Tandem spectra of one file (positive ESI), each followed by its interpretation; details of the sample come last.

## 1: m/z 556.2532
239.1207 1
241.0946 1
259.0601 4 C14H11O5+
284.1367 1 C14H19N3NaO2+
306.0759 1
320.1372 1
333.0277 2
355.1738 1 C17H24N4NaO3+
360.1779 5 C18H27NNaO5+
366.1397 1
367.1751 1
395.1677 1 C19H24N4NaO4+
423.1634 2 C20H24N4NaO5+
471.2369 1 C26H32N4NaO3+
484.2315 1 C26H31N5NaO3+
485.2171 1
525.2621 1
528.2582 16 C28H35N5NaO4+
529.2610 3
538.2421 3 C29H33N5NaO4+
539.2720 1
556.2520 100 C29H35N5NaO5+ precursor
ID: Likely formula C29H35N5O5 ([M+Na]+, ion C29H35N5NaO5+). Confidence 0.96. Elutes at 4.4 min.

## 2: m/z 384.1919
81.0700 9 C6H9+
95.0855 10 C7H11+
109.1013 9 C8H13+
130.0652 12 C9H8N+
146.0601 37 C9H8NO+
159.0917 25 C10H11N2+
170.0597 8 C11H8NO+
183.0915 13 C12H11N2+
188.0706 76 C11H10NO2+
197.1288 17 C10H17N2O2+
198.1128 10 C10H16NO3+
210.1126 10 C11H16NO3+
229.0973 100 C13H13N2O2+
229.1570 8
230.1005 8
245.1515 17 C14H19N3O+•
255.1340 23 C12H19N2O4+
311.1746 16 C19H23N2O2+
321.1587 12 C20H21N2O2+
343.1520 69 C18H21N3O4+•
344.1548 8
384.1898 54 C21H26N3O4+ precursor
ID: Likely formula C21H25N3O4 ([M+H]+, ion C21H26N3O4+). Confidence 0.92. Elutes at 4.4 min.

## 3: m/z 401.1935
81.0699 4 C6H9+
86.0965 3
93.0700 3
95.0856 5 C7H11+
105.0700 3
107.0856 3 C8H11+
109.1013 3 C8H13+
119.0856 3 C9H11+
121.1013 3 C9H13+
133.1013 3
151.0390 5 C8H7O3+
156.1021 4
213.1635 3
217.0977 5
235.0602 15 C12H11O5+
261.1466 8 C14H22NaO3+
261.1826 26 C15H26NaO2+
356.1861 3
383.1829 82 C21H28NaO5+
383.2527 3
384.1858 13
401.1928 100 C21H30NaO6+ precursor
ID: Likely formula C21H30O6 ([M+Na]+, ion C21H30NaO6+). Confidence 0.98. Elutes at 4.4 min.

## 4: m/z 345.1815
109.1012 3
120.0808 82 C8H10N+
121.0841 3
131.0491 4 C9H7O+
138.1277 7 C9H16N+
145.1012 3
149.0597 4 C9H9O2+
156.1020 4 C8H14NO2+
163.0726 16
177.0883 30
186.0912 3
187.1481 6 C14H19+
201.1638 4 C15H21+
207.0989 18
232.0966 5 C13H14NO3+
254.1539 19 C17H20NO+
282.1488 7 C18H20NO2+
299.1752 49 C18H23N2O2+
300.1563 17
317.1861 6 C18H25N2O3+
328.1542 4 C19H22NO4+
345.1798 100 C19H25N2O4+ precursor
ID: Composition C19H25N2O4+; not identified further. Confidence 0.99. Elutes at 4.4 min.

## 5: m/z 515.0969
161.0598 4 C10H9O2+
187.0391 4 C11H7O3+
189.0547 6 C11H9O3+
190.0624 2 C11H10O3+•
191.0706 2
203.0342 3 C11H7O4+
205.0498 2 C11H9O4+
229.0497 4 C13H9O4+
243.0652 3 C14H11O4+
257.0445 14 C14H9O5+
258.0521 13 C14H10O5+•
259.0600 10 C14H11O5+
273.0396 3 C14H9O6+
297.0390 3 C16H9O6+
325.0343 5 C17H9O7+
333.0285 4
362.0785 4 C21H14O6+•
447.1075 5
453.0969 2 C27H17O7+
456.0829 2 C26H16O8+•
471.1061 2 C27H19O8+
515.0976 100 C28H19O10+ precursor
ID: Composition C28H19O10+; not identified further. Confidence 0.99. Elutes at 4.5 min.

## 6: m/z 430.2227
102.0550 19 C4H8NO2+
144.0656 20 C6H10NO3+
152.0342 29 C7H6NO3+
164.0705 35 C9H10NO2+
169.1011 24 C13H13+
178.0861 20 C10H12NO2+
187.1118 30 C13H15O+
188.0554 47 C7H10NO5+
196.0970 29 C10H14NO3+
214.1074 20 C10H16NO4+
225.1637 32 C17H21+
241.1586 37 C17H21O+
243.1743 85 C17H23O+
265.1588 19 C19H21O+
289.1784 20
340.1907 25 C21H26NO3+
368.1849 58 C22H26NO4+
370.2012 54 C22H28NO4+
384.2170 26 C23H30NO4+
394.2008 19 C24H28NO4+
412.2125 36 C24H30NO5+
430.2240 100 C24H32NO6+ precursor
ID: Likely formula C24H31NO6 ([M+H]+, ion C24H32NO6+). Confidence 0.98. Elutes at 4.5 min.

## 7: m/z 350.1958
81.0699 34 C6H9+
95.0855 23 C7H11+
105.0699 39 C8H9+
107.0856 24 C8H11+
119.0855 30 C9H11+
121.1011 31 C9H13+
123.0441 23 C7H7O2+
126.0550 28 C6H8NO2+
133.1012 34 C10H13+
145.1012 24 C11H13+
147.1171 29 C11H15+
152.0343 48 C7H6NO3+
161.1326 40 C12H17+
163.1482 88 C12H19+
170.0448 24 C7H8NO4+
188.0554 78 C7H10NO5+
189.1647 23 C14H21+
304.0685 34
304.1907 42 C18H26NO3+
331.2184 59
332.1857 46 C19H26NO4+
350.1964 100 C19H28NO5+ precursor
ID: Likely formula C19H27NO5 ([M+H]+, ion C19H28NO5+). Confidence 0.94. Elutes at 4.5 min.

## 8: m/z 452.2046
81.0700 2 C6H9+
95.0856 2 C7H11+
100.1122 3 C6H14N+
107.0856 2 C8H11+
109.1013 2 C8H13+
111.0806 2 C7H11O+
121.1011 2 C9H13+
165.1389 2
210.0371 2 C7H9NNaO5+
229.0865 2 C14H13O3+
259.0600 3 C14H11O5+
283.1674 4 C17H24NaO2+
303.0655 2
331.0602 3
402.1935 2
408.1780 29 C22H27NNaO5+
409.1815 4
419.2039 3
433.2189 2
434.1902 5
435.1917 15
452.2040 100 C24H31NNaO6+ precursor
ID: Likely formula C24H31NO6 ([M+Na]+, ion C24H31NNaO6+). Confidence 0.97. Elutes at 4.5 min.

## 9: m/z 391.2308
149.0233 18 C8H5O3+
177.0883 100 C7H9N6+
178.0924 15
207.0989 76 C8H11N6O+
208.1022 12
253.1408 4
283.1513 33
284.1542 5
336.0037 3
ID: Likely formula C15H30N6O6 ([M+H]+, ion C15H31N6O6+). Confidence 0.75. Elutes at 4.5 min.

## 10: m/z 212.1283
57.0338 6 C3H5O+
57.0702 9 C4H9+
111.0441 2 C6H7O2+
124.0394 3 C6H6NO2+
129.0547 2 C6H9O3+
138.0550 3 C7H8NO2+
139.0391 9 C7H7O3+
139.0754 7 C8H11O2+
149.0961 4 C10H13O+
153.0547 5 C8H9O3+
153.0910 4 C9H13O2+
156.0656 7 C7H10NO3+
156.1018 2 C8H14NO2+
157.0496 4
166.1227 2 C10H16NO+
167.1067 21 C10H15O2+
170.0812 5 C8H12NO3+
177.0910 2 C11H13O2+
194.1177 22 C11H16NO2+
195.1020 10 C11H15O3+
195.1206 2
212.1282 100 C11H18NO3+ precursor
ID: Composition C11H18NO3+; not identified further. Confidence 1.00. Elutes at 4.6 min.

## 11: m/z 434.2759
58.0654 38 C3H8N+
115.0866 15 C5H11N2O+
132.0806 6 C9H10N+
134.0965 100 C9H12N+
143.0816 63 C6H11N2O2+
162.0917 6 C10H12NO+
199.1440 5 C10H19N2O2+
219.1127 16 C12H15N2O2+
238.1551 25 C12H20N3O2+
256.1652 6 C12H22N3O3+
304.1656 33 C16H22N3O3+
312.1713 6
314.1855 8 C18H24N3O2+
329.1862 9 C19H25N2O3+
378.0506 40
379.0531 5
403.2091 10
415.2304 5
416.2357 5
417.2494 60 C22H33N4O4+
418.2530 9
421.2180 5
ID: Likely formula C22H32N4O4 ([M+NH4]+, ion C22H36N5O4+). Likely class: Carboxylic acids and derivatives. Confidence 0.98. Elutes at 4.6 min.

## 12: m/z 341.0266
152.0706 3
198.1126 6
224.1281 3
278.0501 6
309.0005 100
310.0038 8
319.0764 3
327.0110 19 C14H8NaO8+
341.0271 36 C15H10NaO8+ precursor
ID: Likely formula C15H10O8 ([M+Na]+, ion C15H10NaO8+). Confidence 0.96. Elutes at 4.6 min.
Chance of each structure for C15H10O8 [M+Na]+: 24% Lateropyrone, COC(=O)c1oc(=O)c2c(O)c3c(=O)cc(C)oc3cc2c1O; 15% 4-O-Carbomethoxylamellicolic anhydride, COC(=O)c1c(O)c2c3c(c(O)cc(O)c3c1C)C(=O)OC2=O; 61% something else

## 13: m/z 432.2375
58.0654 45 C3H8N+
83.0491 26 C5H7O+
105.0699 26 C8H9+
126.0186 33 C5H4NO3+
134.0965 24 C9H12N+
140.0706 51 C7H10NO2+
161.1324 28 C12H17+
173.1325 24 C13H17+
188.0554 27 C7H10NO5+
208.0967 23 C11H14NO3+
227.1795 27 C17H23+
312.1704 36
358.0382 23
368.2221 33 C23H30NO3+
370.2009 38 C22H28NO4+
376.0509 25
392.0664 26
396.2169 23 C24H30NO4+
414.2274 54 C24H32NO5+
415.1727 23
415.2331 52
432.2381 100 C24H34NO6+ precursor
ID: Composition C24H34NO6+; not identified further. Confidence 0.91. Elutes at 4.7 min.

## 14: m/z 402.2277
84.0433 22
102.0550 25 C4H8NO2+
105.0699 11 C8H9+
126.0187 9 C5H4NO3+
144.0655 9 C6H10NO3+
152.0342 54 C7H6NO3+
159.1169 29 C12H15+
170.0448 25 C7H8NO4+
187.1482 11 C14H19+
188.0554 100 C7H10NO5+
199.1485 11 C15H19+
210.1127 13 C11H16NO3+
213.1639 17 C16H21+
215.1795 23 C16H23+
247.1682 11
322.1799 14 C21H24NO2+
340.1902 11 C21H26NO3+
356.2223 21 C22H30NO3+
362.1937 11
366.2067 16 C23H28NO3+
384.2184 23 C23H30NO4+
385.2066 14
ID: Composition C23H32NO5+; not identified further. Confidence 1.00. Elutes at 4.7 min.

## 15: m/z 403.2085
84.0444 3
102.0550 4
145.1012 2 C11H13+
152.0342 6
159.1169 3 C12H15+
163.0365 6 C7H8NaO3+
170.0448 3
188.0554 11
189.0590 1
201.1635 1 C15H21+
213.1636 1 C16H21+
215.1797 1 C16H23+
245.1512 12 C14H22NaO2+
246.1544 1
301.1775 4 C17H26NaO3+
356.2227 1
362.1941 1
367.1859 2
384.2206 2
385.1982 14 C21H30NaO5+
386.2002 2
403.2086 100 C21H32NaO6+ precursor
ID: Likely formula C21H32O6 ([M+Na]+, ion C21H32NaO6+). Confidence 0.93. Elutes at 4.7 min.

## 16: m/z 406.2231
81.0698 5 C6H9+
95.0856 5 C7H11+
102.0551 6 C4H8NO2+
109.1012 7 C8H13+
126.0185 5 C5H4NO3+
145.1012 9 C11H13+
152.0342 11 C7H6NO3+
159.1169 6 C12H15+
163.0731 5
170.0446 6 C7H8NO4+
173.1323 6 C13H17+
177.0884 9
188.0554 18 C7H10NO5+
199.1480 6 C15H19+
201.1638 10 C15H21+
207.0991 9
325.1531 6
344.1854 10 C20H26NO4+
361.1313 13
388.2118 100 C22H30NO5+
389.2182 17 C22H31NO5+•
406.2234 15 C22H32NO6+ precursor
ID: Likely formula C22H31NO6 ([M+H]+, ion C22H32NO6+). Confidence 0.92. Elutes at 4.7 min.

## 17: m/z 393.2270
81.0699 22 C6H9+
95.0855 27 C7H11+
109.1012 24 C8H13+
121.0283 26 C7H5O2+
133.1011 19 C10H13+
145.1010 22 C11H13+
149.0233 51 C8H5O3+
150.0266 28
151.0391 20 C8H7O3+
153.0546 23 C8H9O3+
159.0805 24 C11H11O+
177.0890 25
271.1329 93
289.1428 34 C17H21O4+
336.0013 19
337.0064 41
339.1949 58 C22H27O3+
346.0199 32
352.1515 34
357.2060 100 C22H29O4+
375.2170 97 C22H31O5+
393.2280 80 C22H33O6+ precursor
ID: Likely formula C22H32O6 ([M+H]+, ion C22H33O6+). Confidence 0.91. Elutes at 4.7 min.

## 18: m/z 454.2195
100.1122 2 C6H14N+
410.1936 50 C22H29NNaO5+
411.1967 8
454.2196 100 C24H33NNaO6+ precursor
ID: Likely formula C24H33NO6 ([M+Na]+, ion C24H33NNaO6+). Confidence 0.96. Elutes at 4.8 min.

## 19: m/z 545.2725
85.0649 48 C5H9O+
95.0492 23 C6H7O+
95.0856 25 C7H11+
97.0648 22 C6H9O+
109.0647 22 C7H9O+
113.0597 35 C6H9O2+
121.0648 28 C8H9O+
123.0805 40 C8H11O+
187.1121 24 C13H15O+
229.1585 28 C16H21O+
281.1539 51 C19H21O2+
293.1896 31 C21H25O+
299.1644 24 C19H23O3+
303.0653 32
309.1844 36 C21H25O2+
311.2007 33 C21H27O2+
365.2109 45 C24H29O3+
391.2094 39
405.2424 55 C27H33O3+
423.2523 46 C27H35O4+
469.2218 100 C27H33O7+
527.2596 37
ID: Composition C30H41O9+; not identified further. Confidence 0.93. Elutes at 4.8 min.

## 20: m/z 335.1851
95.0492 58 C6H7O+
121.1012 32 C9H13+
123.0441 91 C7H7O2+
155.0703 43 C8H11O3+
161.0961 41 C11H13O+
163.1117 100 C11H15O+
167.1067 46 C10H15O2+
168.1102 35
175.1118 19 C12H15O+
181.1223 62 C11H17O2+
225.1275 25 C16H17O+
239.1431 34 C17H19O+
249.1274 23 C18H17O+
257.0809 22
257.1536 49 C17H21O2+
267.1380 65 C18H19O2+
285.1485 66 C18H21O3+
294.0610 19
299.1641 17 C19H23O3+
303.1590 24 C18H23O4+
317.1746 56 C19H25O4+
335.1850 95 C19H27O5+ precursor
ID: Composition C19H27O5+; not identified further. Confidence 1.00. Elutes at 4.8 min.

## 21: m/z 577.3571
100.1121 11 C6H14N+
184.1333 4
212.1282 7 C11H18NO3+
234.1100 4
251.1366 12 C11H20N2NaO3+
252.1204 19 C11H19NNaO4+
319.1989 5
365.2043 100
366.2076 9
376.2203 17 C18H31N3NaO4+
430.3036 17 C23H41N3NaO3+
474.2936 94 C24H41N3NaO5+
475.2968 13
492.3042 23 C24H43N3NaO6+
493.3077 3
577.3567 37 C28H50N4NaO7+ precursor
ID: Likely formula C28H50N4O7 ([M+Na]+, ion C28H50N4NaO7+). Confidence 0.94. Elutes at 4.8 min.

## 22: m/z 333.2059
167.1067 100 C10H15O2+
168.1101 5
270.0423 16
288.0528 17
293.0582 25
311.0688 5
ID: Composition C20H29O4+; not identified further. Confidence 0.99. Elutes at 4.8 min.

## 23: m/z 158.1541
57.0702 7 C4H9+
102.0914 30 C5H12NO+
103.0946 1
116.1070 1
158.1539 100 C9H20NO+ precursor
ID: Likely formula C9H19NO ([M+H]+, ion C9H20NO+). Confidence 0.98. Elutes at 4.8 min.

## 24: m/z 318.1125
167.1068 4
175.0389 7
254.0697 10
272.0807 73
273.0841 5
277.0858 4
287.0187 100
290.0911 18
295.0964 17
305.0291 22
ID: No confident match or formula. Elutes at 4.8 min.

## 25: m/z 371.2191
84.0443 1
101.0598 1 C5H9O2+
111.0439 1 C6H7O2+
129.0546 2 C6H9O3+
147.0652 2 C6H11O4+
159.1164 1
163.0365 19 C7H8NaO3+
164.0397 1
166.0864 1
167.1067 1 C10H15O2+
173.1324 1 C13H17+
201.1635 1 C15H21+
210.1126 2
227.1797 1 C17H23+
231.1720 14 C14H24NaO+
232.1753 1
371.2189 100 C21H32NaO4+ precursor
ID: Likely formula C21H32O4 ([M+Na]+, ion C21H32NaO4+). Confidence 0.91. Elutes at 4.8 min.

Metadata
Organism or sample type: Alternaria
Mass spectrometer: Q Exactive
Study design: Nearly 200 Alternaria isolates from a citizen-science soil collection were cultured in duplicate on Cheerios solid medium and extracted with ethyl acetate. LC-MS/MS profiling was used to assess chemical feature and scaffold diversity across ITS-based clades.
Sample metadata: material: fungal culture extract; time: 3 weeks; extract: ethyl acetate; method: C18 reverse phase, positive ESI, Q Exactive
Data set: Chemical and Genetic Fungal Diversity
Repository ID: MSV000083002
